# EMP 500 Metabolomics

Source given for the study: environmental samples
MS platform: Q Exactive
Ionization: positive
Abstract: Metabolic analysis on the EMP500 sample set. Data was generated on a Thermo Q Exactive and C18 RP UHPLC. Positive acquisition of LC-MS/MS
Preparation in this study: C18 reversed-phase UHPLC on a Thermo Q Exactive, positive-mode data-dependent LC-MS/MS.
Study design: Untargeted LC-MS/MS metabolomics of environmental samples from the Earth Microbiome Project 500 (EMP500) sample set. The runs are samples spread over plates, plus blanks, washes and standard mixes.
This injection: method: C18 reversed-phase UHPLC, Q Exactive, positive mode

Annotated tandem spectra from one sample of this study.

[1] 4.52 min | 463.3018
463.3033 [100][C25H44NaO6+ precursor]  446.2954 [12]  445.2923 [96][C25H42NaO5+ (loss of H2O)]
Annotation?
Likely formula C25H44O6 ([M+Na]+, ion C25H44NaO6+).

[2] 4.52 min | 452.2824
389.2899 [7]  388.2844 [51][C24H38NO3+ (loss of CH4OS)]  298.3096 [6]  287.2354 [5][C20H31O+]  280.2993 [14][C19H38N+]
203.1799 [6][C15H23+]  166.0533 [100][C5H12NO3S+]  156.0654 [5][C7H10NO3+]  149.0266 [21][C5H9O3S+]  145.1012 [4][C11H13+]
133.1011 [8][C10H13+]  131.0853 [7][C10H11+]  121.1010 [5][C9H13+]  119.0854 [16][C9H11+]  109.1012 [4][C8H13+]
107.0854 [7][C8H11+]  105.0699 [10][C8H9+]  102.0550 [9][C4H8NO2+]  95.0855 [11][C7H11+]  93.0699 [10][C7H9+]
91.0542 [11][C7H7+]  81.0700 [13][C6H9+]  79.0544 [7][C6H7+]  75.0265 [32][C3H7S+]  74.0239 [59][C2H4NO2+]
69.0701 [5][C5H9+]  67.0546 [8][C5H7+]  56.0499 [31][C3H6N+]
Best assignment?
Likely formula C25H41NO4S ([M+H]+, ion C25H42NO4S+). Likely class: Carboxylic acids and derivatives.

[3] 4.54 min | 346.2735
346.2739 [5][C22H36NO2+ precursor]  201.1635 [6][C15H21+]  187.1478 [4][C14H19+]  173.1323 [6][C13H17+]  161.1323 [5][C12H17+]
159.1167 [8][C12H15+]  157.1011 [4][C12H13+]  147.1166 [7][C11H15+]  145.1010 [11][C11H13+]  135.1166 [7][C10H15+]
133.1010 [12][C10H13+]  131.0853 [15][C10H11+]  129.0696 [5][C10H9+]  121.1010 [10][C9H13+]  119.0854 [15][C9H11+]
117.0697 [9][C9H9+]  109.1010 [6][C8H13+]  107.0854 [11][C8H11+]  105.0697 [13][C8H9+]  95.0854 [14][C7H11+]
93.0698 [21][C7H9+]  91.0541 [15][C7H7+]  81.0699 [17][C6H9+]  79.0543 [16][C6H7+]  69.0701 [4][C5H9+]
67.0545 [18][C5H7+]  62.0604 [100][C2H8NO+]
Which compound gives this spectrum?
Fragments are those of a N-acylethanolamine. Mass fits NAE 20:5, C22H35NO2, as [M+H]+.

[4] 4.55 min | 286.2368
211.2057 [7]  109.1012 [8][C8H13+]  95.0855 [15][C7H11+]  85.1012 [11][C6H13+]  81.0700 [9][C6H9+]
76.0395 [100][C2H6NO2+]  71.0858 [17][C5H11+]  69.0701 [5][C5H9+]  57.0703 [19][C4H9+]
Which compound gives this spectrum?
Gly-C14:0, C16H31NO3, [M+H]+, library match (level 2). SMILES CCCCCCCCCCCCCC(=O)NCC(=O)O The spectrum does not place double bonds or branches. Class: Organic acids and derivatives > Carboxylic acids and derivatives.

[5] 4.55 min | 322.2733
303.2307 [5]  291.1945 [10]  152.1151 [9]  151.1117 [49][C10H15O+]  149.1323 [8][C11H17+]
147.1168 [8][C11H15+]  145.1009 [5][C11H13+]  135.1167 [9][C10H15+]  133.1011 [10][C10H13+]  131.0854 [7][C10H11+]
123.1166 [7][C9H15+]  121.1010 [16][C9H13+]  119.0855 [12][C9H11+]  109.1012 [14][C8H13+]  107.0855 [16][C8H11+]
105.0699 [7][C8H9+]  97.1011 [5][C7H13+]  95.0855 [24][C7H11+]  93.0699 [18][C7H9+]  91.0541 [7][C7H7+]
83.0855 [7][C6H11+]  81.0700 [27][C6H9+]  79.0543 [9][C6H7+]  71.0858 [7][C5H11+]  69.0701 [9][C5H9+]
67.0545 [16][C5H7+]  62.0604 [100][C2H8NO+]  55.0547 [7][C4H7+]
What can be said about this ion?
N-acylethanolamine; NAE 18:3; C20H35NO2; [M+H]+.

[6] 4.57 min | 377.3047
360.2989 [12]  360.2549 [21]  359.2946 [100][C24H39O2+ (loss of H2O)]  332.2588 [10]  331.2992 [34][C23H39O+ (loss of CH2O2)]
194.1173 [13]  191.1433 [10][C13H19O+]  179.1432 [7][C12H19O+]  167.0915 [13]  147.1163 [7][C11H15+]
133.1012 [11][C10H13+]  121.1010 [8][C9H13+]  119.0854 [12][C9H11+]  109.1009 [7][C8H13+]  107.0855 [11][C8H11+]
105.0698 [8][C8H9+]  97.1011 [15][C7H13+]  95.0855 [15][C7H11+]  93.0699 [9][C7H9+]  92.0706 [6]
83.0856 [13][C6H11+]  81.0699 [14][C6H9+]  79.0544 [8][C6H7+]  75.0443 [6][C3H7O2+]  69.0702 [20][C5H9+]
67.0545 [7][C5H7+]  57.0704 [8][C4H9+]  55.0547 [8][C4H7+]
Which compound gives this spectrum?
Ion formula C24H41O3+; adduct and structure open.
Chance of each structure for C24H40O3 [M+H]+: CCCCCc1oc(C=CCCCCCCCCCCC(=O)O)c(C)c1C (in silico) 12%; not listed 88%

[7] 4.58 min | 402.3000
402.2999 [5][C25H40NO3+ precursor]  384.2894 [15][C25H38NO2+ (loss of H2O)]  185.1322 [6][C14H17+]  171.1167 [7][C13H15+]  159.1168 [6][C12H15+]
157.1011 [6][C12H13+]  147.1166 [5][C11H15+]  145.1011 [9][C11H13+]  143.0856 [7][C11H11+]  133.1013 [8][C10H13+]
131.0856 [13][C10H11+]  129.0698 [7][C10H9+]  128.0705 [6][C6H10NO2+]  121.1011 [7][C9H13+]  119.0854 [12][C9H11+]
117.0698 [8][C9H9+]  107.0855 [8][C8H11+]  105.0698 [12][C8H9+]  95.0855 [11][C7H11+]  93.0698 [16][C7H9+]
92.0705 [100][C3H10NO2+]  91.0542 [13][C7H7+]  86.0318 [9]  85.0285 [37][C4H5O2+]  81.0700 [14][C6H9+]
79.0544 [13][C6H7+]  74.0602 [69][C3H8NO+]  67.0545 [15][C5H7+]
Annotation?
Ion formula C25H40NO3+; adduct and structure open.

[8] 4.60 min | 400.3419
400.3418 [45][C23H46NO4+ precursor]  341.2682 [6][C20H37O4+ (loss of C3H9N)]  126.0913 [12][C7H12NO+]  85.0285 [100][C4H5O2+]  73.0286 [6][C3H5O2+]
60.0812 [11][C3H10N+]
What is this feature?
CAR 16:0, C23H45NO4, [M+H]+; acylcarnitine by its class-specific fragments.

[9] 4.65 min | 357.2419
357.2411 [75][C23H33O3+ precursor]  325.2162 [50][C22H29O2+ (loss of CH4O)]  307.2043 [44][C22H27O+ (loss of CH6O2)]  215.1068 [46][C14H15O2+]  189.1273 [67][C13H17O+]
169.1010 [66][C13H13+]  159.1167 [48][C12H15+]  147.1168 [50][C11H15+]  147.0803 [49][C10H11O+]  145.1010 [64][C11H13+]
143.0856 [50][C11H11+]  133.1011 [61][C10H13+]  131.0855 [92][C10H11+]  129.0698 [58][C10H9+]  119.0855 [71][C9H11+]
117.0697 [92][C9H9+]  109.1011 [56][C8H13+]  107.0856 [66][C8H11+]  105.0699 [67][C8H9+]  97.0647 [76][C6H9O+]
95.0855 [100][C7H11+]  93.0698 [100][C7H9+]  91.0542 [99][C7H7+]  85.0648 [53][C5H9O+]  81.0699 [99][C6H9+]
79.0544 [63][C6H7+]  69.0701 [50][C5H9+]  67.0545 [96][C5H7+]
Identity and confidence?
Ion formula C23H33O3+; adduct and structure open.

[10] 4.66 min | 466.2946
294.3149 [21]  285.2206 [8][C20H29O+]  224.2009 [29]  201.1641 [13][C15H21+]  182.0811 [67][C9H12NO3+]
173.1323 [10][C13H17+]  165.0546 [73][C9H9O3+]  159.1167 [10][C12H15+]  147.0434 [11][C9H7O2+]  145.1011 [13][C11H13+]
136.0757 [100][C8H10NO+]  133.1016 [12][C10H13+]  131.0855 [18][C10H11+]  123.0439 [16][C7H7O2+]  121.1012 [10][C9H13+]
119.0853 [15][C9H11+]  119.0491 [9][C8H7O+]  117.0701 [10][C9H9+]  109.1010 [8]  105.0700 [10][C8H9+]
101.0709 [63]  95.0855 [13][C7H11+]  93.0698 [15][C7H9+]  91.0541 [16][C7H7+]  81.0699 [15][C6H9+]
79.0542 [11][C6H7+]  67.0545 [14]  59.0608 [50]
Annotation?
Tentative: FA 20:5 amide of tyrosine (C29H39NO4, [M+H]+). Double-bond position and branching are not determined. Compound class: N-acyl amide.

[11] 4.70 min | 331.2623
331.2626 [100][C22H35O2+ precursor]  203.1795 [13][C15H23+]  189.1638 [11][C14H21+]  175.1481 [20][C13H19+]  161.1325 [16][C12H17+]
159.1167 [8][C12H15+]  149.1325 [7][C11H17+]  147.1166 [17][C11H15+]  145.1012 [15][C11H13+]  135.1168 [13][C10H15+]
133.1011 [27][C10H13+]  131.0856 [20][C10H11+]  123.1167 [8][C9H15+]  121.1011 [20][C9H13+]  119.0855 [28][C9H11+]
117.0697 [11][C9H9+]  109.1012 [16][C8H13+]  107.0854 [11][C8H11+]  105.0699 [29][C8H9+]  95.0855 [29][C7H11+]
93.0699 [18][C7H9+]  91.0542 [32][C7H7+]  83.0855 [9][C6H11+]  81.0700 [32][C6H9+]  79.0544 [10][C6H7+]
69.0702 [10][C5H9+]  67.0545 [26][C5H7+]  55.0547 [6][C4H7+]
What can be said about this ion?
Ion formula C22H35O2+; adduct and structure open. Likely class: Fatty Acyls.

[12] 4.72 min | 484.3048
484.3052 [100][C29H42NO5+ precursor]  466.2925 [9][C29H40NO4+ (loss of H2O)]  438.2995 [5][C28H40NO3+ (loss of CH2O2)]  420.2896 [2][C28H38NO2+ (loss of CH2O2 + H2O)]  321.2612 [3]
320.2579 [27][C20H34NO2+]  319.2506 [4][C20H33NO2+•]  314.1750 [5][C19H24NO3+]  311.3142 [4]  302.2473 [2][C20H32NO+]
290.2101 [4][C18H28NO2+]  176.1429 [5][C12H18N+]  165.0551 [4][C9H9O3+]  150.1276 [11][C10H16N+]  148.1119 [3][C10H14N+]
147.0444 [4][C9H7O2+]  140.0682 [5]  138.0913 [10][C8H12NO+]  136.1121 [3][C9H14N+]  123.0439 [6][C7H7O2+]
119.0492 [3][C8H7O+]  104.1071 [4][C5H14NO+]  91.0542 [2][C7H7+]  86.0965 [2][C5H12N+]  81.0701 [1][C6H9+]
59.0608 [3]
What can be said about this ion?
Tentative composition C29H42NO5+.

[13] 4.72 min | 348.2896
348.2935 [6][C22H38NO2+ precursor]  293.2104 [7]  179.1430 [32][C12H19O+]  149.1325 [5][C11H17+]  147.1167 [5][C11H15+]
135.1168 [7][C10H15+]  133.1011 [9][C10H13+]  123.0804 [10][C8H11O+]  121.1011 [10][C9H13+]  119.0855 [7][C9H11+]
109.1011 [6][C8H13+]  107.0855 [9][C8H11+]  105.0699 [7][C8H9+]  95.0855 [10][C7H11+]  93.0698 [12][C7H9+]
91.0542 [6][C7H7+]  81.0700 [13][C6H9+]  79.0544 [7][C6H7+]  69.0701 [5][C5H9+]  67.0545 [10][C5H7+]
62.0604 [100][C2H8NO+]
Which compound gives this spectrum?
Fragments are those of a N-acylethanolamine. Mass fits NAE 20:4, C22H37NO2, as [M+H]+.

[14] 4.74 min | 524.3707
524.3701 [16][C26H55NO7P+ precursor]  506.3607 [5][C26H53NO6P+ (loss of H2O)]  184.0732 [100][C5H15NO4P+]  124.9997 [5][C2H6O4P+]  104.1069 [88][C5H14NO+]
86.0964 [19][C5H12N+]  60.0812 [6][C3H10N+]
Which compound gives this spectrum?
[M+H]+ of LPC 18:0, C26H54NO7P (rule-based lipid annotation).

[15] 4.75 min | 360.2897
327.2305 [36]  319.2231 [53]  187.1484 [28][C14H19+]  171.1166 [32][C13H15+]  159.1171 [45][C12H15+]
147.1167 [46][C11H15+]  145.1014 [51][C11H13+]  143.0854 [41][C11H11+]  135.1165 [36][C10H15+]  133.1009 [49][C10H13+]
131.0856 [70][C10H11+]  129.0701 [32][C10H9+]  121.1010 [63][C9H13+]  119.0854 [59][C9H11+]  117.0697 [52][C9H9+]
109.1011 [40][C8H13+]  107.0855 [58][C8H11+]  105.0698 [63][C8H9+]  101.0599 [28][C5H9O2+]  95.0854 [85][C7H11+]
93.0697 [79][C7H9+]  91.0541 [68][C7H7+]  83.0854 [28][C6H11+]  81.0700 [100][C6H9+]  79.0544 [56][C6H7+]
69.0701 [35][C5H9+]  67.0545 [73][C5H7+]  62.0604 [84][C2H8NO+]
Annotation?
N-acylethanolamine; NAE 21:5; C23H37NO2; [M+H]+.

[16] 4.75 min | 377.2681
377.2663 [93][C23H37O4+ precursor]  215.1796 [38][C16H23+]  173.1325 [42][C13H17+]  159.1169 [47][C12H15+]  147.1167 [41][C11H15+]
145.1011 [70][C11H13+]  143.0855 [42][C11H11+]  135.1167 [41][C10H15+]  133.1011 [65][C10H13+]  131.0854 [92][C10H11+]
129.0698 [35][C10H9+]  121.1011 [67][C9H13+]  119.0854 [71][C9H11+]  117.0697 [51][C9H9+]  115.0389 [82][C5H7O3+]
111.0440 [44][C6H7O2+]  109.1011 [46][C8H13+]  107.0854 [59][C8H11+]  105.0699 [74][C8H9+]  101.0595 [34][C5H9O2+]
95.0855 [88][C7H11+]  93.0698 [100][C7H9+]  91.0542 [79][C7H7+]  85.0284 [46][C4H5O2+]  81.0700 [96][C6H9+]
79.0544 [68][C6H7+]  69.0701 [48][C5H9+]  67.0545 [76][C5H7+]
Which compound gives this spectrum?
Ion formula C23H37O4+; adduct and structure open.

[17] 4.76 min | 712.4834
447.3472 [6]  367.2245 [8]  255.1070 [30][C9H19O8+]  163.0600 [92][C6H11O5+]  145.0495 [57][C6H9O4+]
127.0388 [39][C6H7O3+]  97.1011 [6][C7H13+]  97.0283 [33][C5H5O2+]  93.0546 [100][C3H9O3+]  91.0389 [58][C3H7O3+]
85.0284 [50][C4H5O2+]  83.0854 [5][C6H11+]  75.0442 [26][C3H7O2+]  73.0286 [10][C3H5O2+]  71.0857 [6][C5H11+]
69.0702 [7][C5H9+]  61.0287 [22][C2H5O2+]  57.0703 [6][C4H9+]  57.0339 [19][C3H5O+]
Annotation?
Likely formula C35H66O13 ([M+NH4]+, ion C35H70NO13+).

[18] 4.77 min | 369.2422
369.2398 [10][C24H33O3+ precursor]  181.1008 [10][C14H13+]  169.1011 [11][C13H13+]  159.1166 [9][C12H15+]  157.1012 [11][C12H13+]
147.1169 [10][C11H15+]  147.0802 [11][C10H11O+]  145.1013 [16][C11H13+]  143.0855 [15][C11H11+]  135.1167 [10][C10H15+]
133.1011 [17][C10H13+]  131.0854 [22][C10H11+]  129.0697 [11][C10H9+]  121.1011 [15][C9H13+]  121.0648 [10][C8H9O+]
119.0854 [24][C9H11+]  117.0697 [15][C9H9+]  109.1010 [13][C8H13+]  109.0647 [84][C7H9O+]  107.0855 [19][C8H11+]
105.0698 [23][C8H9+]  95.0854 [24][C7H11+]  93.0698 [28][C7H9+]  91.0541 [22][C7H7+]  81.0700 [100][C6H9+]
79.0543 [26][C6H7+]  69.0702 [12][C5H9+]  67.0545 [18][C5H7+]
What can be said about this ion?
Ion formula C24H33O3+; adduct and structure open.

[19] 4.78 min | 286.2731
286.2748 [14][C17H36NO2+ precursor]  249.2211 [29]  232.2153 [11]  231.2108 [31]  221.2266 [26][C16H29+ (loss of CH7NO2)]
181.0886 [10]  180.0813 [10]  137.1329 [11][C10H17+]  133.1008 [17][C10H13+]  123.1170 [23][C9H15+]
121.1017 [13][C9H13+]  111.1170 [10][C8H15+]  110.1049 [11]  109.1011 [55][C8H13+]  97.1012 [27][C7H13+]
96.0887 [18]  95.0854 [100][C7H11+]  85.1017 [11][C6H13+]  83.0856 [39][C6H11+]  81.0700 [54][C6H9+]
75.0442 [29][C3H7O2+]  71.0858 [20][C5H11+]  69.0701 [37][C5H9+]  67.0546 [19][C5H7+]  62.0604 [80][C2H8NO+]
57.0704 [30][C4H9+]  57.0339 [18][C3H5O+]  55.0549 [15][C4H7+]
Annotation?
Lipid: NAE 15:0 (C17H35NO2, [M+H]+).

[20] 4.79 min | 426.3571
375.3086 [5]  364.2927 [8]  363.2892 [60][C23H39O3+ (loss of C2H9NO)]  349.2728 [5][C22H37O3+ (loss of C3H11NO)]  332.2660 [10]
331.2626 [100][C22H35O2+ (loss of C3H13NO2)]  303.2672 [22]  179.1426 [4][C12H19O+]  95.0854 [5][C7H11+]  85.0285 [5][C4H5O2+]
59.0608 [8]
Annotation?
Likely formula C25H44O4 ([M+NH4]+, ion C25H48NO4+). Likely class: Fatty Acyls.

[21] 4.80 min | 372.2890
372.2901 [8][C24H38NO2+ precursor]  185.1323 [7][C14H17+]  173.1325 [6][C13H17+]  171.1167 [9][C13H15+]  169.1012 [5][C13H13+]
159.1166 [9][C12H15+]  157.1011 [7][C12H13+]  147.1166 [9][C11H15+]  145.1010 [15][C11H13+]  143.0855 [8][C11H11+]
133.1011 [14][C10H13+]  131.0854 [20][C10H11+]  129.0697 [8][C10H9+]  121.1010 [9][C9H13+]  119.0854 [17][C9H11+]
117.0697 [11][C9H9+]  109.1010 [7][C8H13+]  107.0854 [14][C8H11+]  105.0698 [16][C8H9+]  95.0854 [15][C7H11+]
93.0698 [23][C7H9+]  91.0541 [19][C7H7+]  81.0699 [18][C6H9+]  79.0543 [18][C6H7+]  69.0701 [6][C5H9+]
67.0545 [20][C5H7+]  62.0604 [100][C2H8NO+]  55.0547 [5][C4H7+]
Annotation?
N-acylethanolamine; NAE 22:6; C24H37NO2; [M+H]+.

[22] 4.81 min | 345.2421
345.2415 [58][C22H33O3+ precursor]  327.2315 [72][C22H31O2+ (loss of H2O)]  215.1794 [80][C16H23+]  175.1480 [51][C13H19+]  173.1324 [50][C13H17+]
171.1167 [52][C13H15+]  161.1322 [39][C12H17+]  159.1169 [54][C12H15+]  157.1012 [45][C12H13+]  147.1167 [57][C11H15+]
145.1012 [61][C11H13+]  143.0854 [46][C11H11+]  135.1167 [48][C10H15+]  133.1010 [92][C10H13+]  131.0854 [93][C10H11+]
129.0696 [42][C10H9+]  121.1011 [70][C9H13+]  119.0854 [89][C9H11+]  117.0698 [66][C9H9+]  109.1012 [49][C8H13+]
107.0854 [63][C8H11+]  105.0697 [71][C8H9+]  95.0854 [81][C7H11+]  93.0698 [100][C7H9+]  91.0541 [86][C7H7+]
81.0700 [95][C6H9+]  79.0543 [56][C6H7+]  67.0545 [65][C5H7+]
Which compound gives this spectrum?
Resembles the [M+H]+ spectrum of FA 22:6 (m/z 329.2475); the precursor differs by +O. Ion C22H33O3+, neutral C22H32O3. Most simply an extra oxygen (hydroxylated or oxidized form), position undetermined. The link is tentative.
